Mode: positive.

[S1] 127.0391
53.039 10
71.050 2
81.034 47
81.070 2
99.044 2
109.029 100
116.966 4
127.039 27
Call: Ion formula C6H7O3+; adduct and structure open. Retention 1.3 min.
Assigned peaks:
  53.039 C4H5+
  81.034 C5H5O+
  109.029 C6H5O2+
  127.039 precursor

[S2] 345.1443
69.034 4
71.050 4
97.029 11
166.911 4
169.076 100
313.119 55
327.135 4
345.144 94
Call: C18H21N2O5+; most likely C18H20N2O5 as [M+H]+. No structure assigned. Retention 1.3 min.
Assigned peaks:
  69.034 C4H5O+
  97.029 C5H5O2+
  169.076 C11H9N2+
  313.119 C17H17N2O4+
  327.135 C18H19N2O4+
  345.144 precursor

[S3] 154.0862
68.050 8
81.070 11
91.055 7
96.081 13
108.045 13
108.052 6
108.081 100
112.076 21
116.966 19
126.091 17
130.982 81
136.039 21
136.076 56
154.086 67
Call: C8H12NO2+; most likely C8H11NO2 as [M+H]+. No structure assigned. Retention 1.3 min.
Assigned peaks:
  68.050 C4H6N+
  81.070 C6H9+
  91.055 C7H7+
  96.081 C6H10N+
  108.045 C6H6NO+
  108.081 C7H10N+
  112.076 C6H10NO+
  126.091 C7H12NO+
  136.076 C8H10NO+
  154.086 precursor
Structure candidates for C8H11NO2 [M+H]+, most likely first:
  0.16 CCn1cccc1C(=O)CO (in silico)
  0.84 none of these

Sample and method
The study covers: Botrytis cinerea, Bacillus subtilis
Acquired on: Q Exactive HF
Preparation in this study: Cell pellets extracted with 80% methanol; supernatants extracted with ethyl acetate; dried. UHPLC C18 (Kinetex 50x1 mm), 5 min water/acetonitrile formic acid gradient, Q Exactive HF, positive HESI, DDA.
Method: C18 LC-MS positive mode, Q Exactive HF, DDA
Study: Botrytis-Bacillus - Interaction
Tags: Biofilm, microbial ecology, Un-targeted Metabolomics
